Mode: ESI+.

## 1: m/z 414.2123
{259.133, 394}
{273.149, 419} "C17H21O3+"
{287.128, 401} "C17H19O4+"
{301.144, 691} "C18H21O4+"
{319.155, 601} "C18H23O5+"
{333.170, 615} "C19H25O5+"
{347.149, 804} "C19H23O6+"
{361.164, 510}
{365.160, 637} "C19H25O7+"
{379.176, 1000} "C20H27O7+"
Result: Ion C20H32NO8+, likely [M+NH4]+ of C20H28O8; structure open. Retention 7.0 min.

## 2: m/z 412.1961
{299.129, 605} "C18H19O4+"
{317.139, 773} "C18H21O5+"
{331.155, 542} "C19H23O5+"
{335.150, 519} "C18H23O6+"
{345.134, 536} "C19H21O6+"
{349.166, 568} "C19H25O6+"
{363.145, 733} "C19H23O7+"
{377.160, 1000} "C20H25O7+"
{377.198, 507}
{395.168, 664}
Result: Ion C20H30NO8+, likely [M+NH4]+ of C20H26O8; structure open. Retention 7.0 min.

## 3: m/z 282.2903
{75.092, 266} "C3H11N2+"
{81.071, 722} "C6H9+"
{84.081, 62} "C5H10N+"
{95.086, 202} "C7H11+"
{112.112, 337} "C7H14N+"
{129.139, 245} "C7H17N2+"
{137.133, 65} "C10H17+"
{146.165, 172} "C7H20N3+"
{211.217, 336} "C13H27N2+"
{282.290, 1000} "precursor"
Result: Ion C17H36N3+, likely [M+H]+ of C17H35N3; structure open. Retention 7.0 min.
Chance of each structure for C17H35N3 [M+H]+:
- 8% CC(C)=CCCC(C)=CCNCCCNCCCCN (in silico)
- 6% CC(C)=CCCC(C)=CCNCCCCNCCCN (in silico)
- 86% something else

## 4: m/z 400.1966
{245.117, 524}
{259.133, 554} "C16H19O3+"
{273.113, 541} "C16H17O4+"
{287.128, 613} "C17H19O4+"
{305.139, 891} "C17H21O5+"
{319.154, 477} "C18H23O5+"
{333.133, 732} "C18H21O6+"
{337.165, 514} "C18H25O6+"
{351.144, 875} "C18H23O7+"
{365.159, 1000} "C19H25O7+"
Result: Ion C19H30NO8+, likely [M+NH4]+ of C19H26O8; structure open. Retention 7.1 min.

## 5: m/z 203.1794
{81.071, 234} "C6H9+"
{95.086, 494} "C7H11+"
{105.070, 304} "C8H9+"
{107.086, 253} "C8H11+"
{109.102, 390} "C8H13+"
{119.086, 412} "C9H11+"
{133.101, 471} "C10H13+"
{147.117, 590} "C11H15+"
{161.133, 241} "C12H17+"
{203.180, 1000} "precursor"
Result: Composition C15H23+; not identified further. Retention 7.1 min.

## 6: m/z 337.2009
{97.029, 349} "C5H5O2+"
{151.075, 339} "C9H11O2+"
{175.112, 69} "C12H15O+"
{189.127, 111} "C13H17O+"
{191.143, 50} "C13H19O+"
{207.138, 182} "C13H19O2+"
{217.122, 66} "C14H17O2+"
{235.133, 1000} "C14H19O3+"
{305.174, 99}
{337.201, 782} "precursor"
Result: Ion C19H29O5+, likely [M+H]+ of C19H28O5; structure open. Retention 7.1 min.

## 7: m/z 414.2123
{273.149, 473} "C17H21O3+"
{287.128, 518} "C17H19O4+"
{301.144, 699} "C18H21O4+"
{319.154, 813} "C18H23O5+"
{333.170, 534} "C19H25O5+"
{347.149, 790} "C19H23O6+"
{361.165, 577} "C20H25O6+"
{365.160, 753} "C19H25O7+"
{379.175, 1000} "C20H27O7+"
{397.190, 470}
Result: Ion C20H32NO8+, likely [M+NH4]+ of C20H28O8; structure open. Retention 7.1 min.

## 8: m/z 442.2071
{117.091, 675} "C6H13O2+"
{123.081, 830} "C8H11O+"
{183.102, 1000} "C10H15O3+"
{287.128, 464}
{329.138, 479} "C19H21O5+"
{347.149, 704} "C19H23O6+"
{375.143, 592}
{393.153, 663}
{407.165, 762}
{425.227, 582}
Result: Ion C21H32NO9+, likely [M+NH4]+ of C21H28O9; structure open. Retention 7.1 min.

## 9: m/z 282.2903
{75.092, 256} "C3H11N2+"
{81.070, 688} "C6H9+"
{84.081, 59} "C5H10N+"
{95.086, 192} "C7H11+"
{112.112, 352} "C7H14N+"
{129.139, 253} "C7H17N2+"
{137.133, 59} "C10H17+"
{146.165, 176} "C7H20N3+"
{211.217, 336} "C13H27N2+"
{282.290, 1000} "precursor"
Result: Ion C17H36N3+, likely [M+H]+ of C17H35N3; structure open. Retention 7.1 min.
Chance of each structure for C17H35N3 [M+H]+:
- 8% CC(C)=CCCC(C)=CCNCCCNCCCCN (in silico)
- 6% CC(C)=CCCC(C)=CCNCCCCNCCCN (in silico)
- 86% something else

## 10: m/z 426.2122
{93.070, 453} "C7H9+"
{313.143, 503} "C19H21O4+"
{331.154, 623} "C19H23O5+"
{345.170, 504} "C20H25O5+"
{359.149, 551} "C20H23O6+"
{363.180, 389} "C20H27O6+"
{373.164, 446}
{377.161, 555} "C20H25O7+"
{391.175, 1000} "C21H27O7+"
{409.190, 541}
Result: Ion C21H32NO8+, likely [M+NH4]+ of C21H28O8; structure open. Retention 7.1 min.

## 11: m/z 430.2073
{243.102, 553}
{257.117, 544}
{275.128, 608}
{303.123, 771} "C17H19O5+"
{317.139, 718} "C18H21O5+"
{321.133, 608} "C17H21O6+"
{335.149, 893} "C18H23O6+"
{363.144, 938} "C19H23O7+"
{381.155, 1000} "C19H25O8+"
{395.168, 702}
Result: Ion C20H32NO9+, likely [M+NH4]+ of C20H28O9; structure open. Retention 7.1 min.

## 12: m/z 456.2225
{301.144, 523}
{315.160, 528} "C19H23O4+"
{329.139, 577} "C19H21O5+"
{343.154, 545} "C20H23O5+"
{361.165, 750} "C20H25O6+"
{375.181, 472} "C21H27O6+"
{389.161, 715} "C21H25O7+"
{403.173, 572}
{407.177, 584}
{421.187, 1000} "C22H29O8+"
Result: Ion C22H34NO9+, likely [M+NH4]+ of C22H30O9; structure open. Retention 7.1 min.

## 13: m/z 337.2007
{97.029, 344} "C5H5O2+"
{151.075, 336} "C9H11O2+"
{161.096, 50} "C11H13O+"
{175.112, 76} "C12H15O+"
{189.127, 113} "C13H17O+"
{207.138, 170} "C13H19O2+"
{217.122, 61} "C14H17O2+"
{235.133, 1000} "C14H19O3+"
{305.174, 89}
{337.201, 818} "precursor"
Result: Ion C19H29O5+, likely [M+H]+ of C19H28O5; structure open. Retention 7.2 min.

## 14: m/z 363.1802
{119.086, 325} "C9H11+"
{157.101, 359} "C12H13+"
{257.153, 354} "C17H21O2+"
{285.149, 486} "C18H21O3+"
{299.165, 607} "C19H23O3+"
{303.160, 380} "C18H23O4+"
{317.175, 442} "C19H25O4+"
{327.159, 378} "C20H23O4+"
{345.170, 780} "C20H25O5+"
{363.182, 1000} "precursor"
Result: Composition C20H27O6+; not identified further. Retention 7.2 min.

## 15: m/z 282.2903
{75.092, 272} "C3H11N2+"
{81.071, 673} "C6H9+"
{84.081, 56} "C5H10N+"
{95.086, 228} "C7H11+"
{112.112, 335} "C7H14N+"
{129.139, 218} "C7H17N2+"
{137.133, 54} "C10H17+"
{146.165, 157} "C7H20N3+"
{211.217, 312} "C13H27N2+"
{282.290, 1000} "precursor"
Result: Ion C17H36N3+, likely [M+H]+ of C17H35N3; structure open. Retention 7.2 min.
Chance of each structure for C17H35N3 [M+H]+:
- 8% CC(C)=CCCC(C)=CCNCCCNCCCCN (in silico)
- 6% CC(C)=CCCC(C)=CCNCCCCNCCCN (in silico)
- 86% something else

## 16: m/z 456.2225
{155.034, 1000} "C7H7O4+"
{167.034, 769} "C8H7O4+"
{183.029, 848} "C8H7O5+"
{329.139, 752} "C19H21O5+"
{343.154, 524} "C20H23O5+"
{361.165, 705} "C20H25O6+"
{389.161, 620} "C21H25O7+"
{403.171, 567}
{407.177, 700}
{421.186, 795} "C22H29O8+"
Result: Ion C22H34NO9+, likely [M+NH4]+ of C22H30O9; structure open. Retention 7.3 min.

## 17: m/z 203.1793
{81.070, 228} "C6H9+"
{95.086, 453} "C7H11+"
{105.070, 271} "C8H9+"
{107.086, 235} "C8H11+"
{109.102, 326} "C8H13+"
{119.086, 377} "C9H11+"
{133.101, 412} "C10H13+"
{147.117, 582} "C11H15+"
{161.132, 209} "C12H17+"
{203.180, 1000} "precursor"
Result: Composition C15H23+; not identified further. Retention 7.3 min.

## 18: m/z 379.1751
{81.070, 1000} "C6H9+"
{93.070, 751} "C7H9+"
{107.086, 686} "C8H11+"
{140.107, 934}
{213.127, 699} "C15H17O+"
{241.122, 798} "C16H17O2+"
{255.138, 712} "C17H19O2+"
{301.143, 989} "C18H21O4+"
{361.164, 767}
{379.174, 830} "precursor"
Result: Ion C20H27O7+, likely [M+H]+ of C20H26O7; structure open. Retention 7.3 min.

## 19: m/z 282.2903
{75.092, 262} "C3H11N2+"
{81.070, 693} "C6H9+"
{84.081, 60} "C5H10N+"
{95.086, 204} "C7H11+"
{112.112, 339} "C7H14N+"
{129.139, 244} "C7H17N2+"
{137.133, 57} "C10H17+"
{146.165, 169} "C7H20N3+"
{211.217, 312} "C13H27N2+"
{282.290, 1000} "precursor"
Result: Ion C17H36N3+, likely [M+H]+ of C17H35N3; structure open. Retention 7.3 min.
Chance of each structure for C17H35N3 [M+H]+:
- 8% CC(C)=CCCC(C)=CCNCCCNCCCCN (in silico)
- 6% CC(C)=CCCC(C)=CCNCCCCNCCCN (in silico)
- 86% something else

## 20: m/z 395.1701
{133.101, 610} "C10H13+"
{151.075, 624} "C9H11O2+"
{215.107, 746} "C14H15O2+"
{229.122, 704} "C15H17O2+"
{257.117, 933} "C16H17O3+"
{271.133, 823} "C17H19O3+"
{303.123, 604} "C17H19O5+"
{317.138, 1000} "C18H21O5+"
{377.198, 609}
{395.170, 977} "precursor"
Result: Ion C20H27O8+, likely [M+H]+ of C20H26O8; structure open. Retention 7.3 min.

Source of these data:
Source given for the study: environmental samples
Mass spectrometer: Q Exactive
Preparation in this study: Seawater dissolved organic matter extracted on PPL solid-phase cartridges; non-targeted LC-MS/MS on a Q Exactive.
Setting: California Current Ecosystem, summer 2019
Extract: PPL solid-phase extraction
Material: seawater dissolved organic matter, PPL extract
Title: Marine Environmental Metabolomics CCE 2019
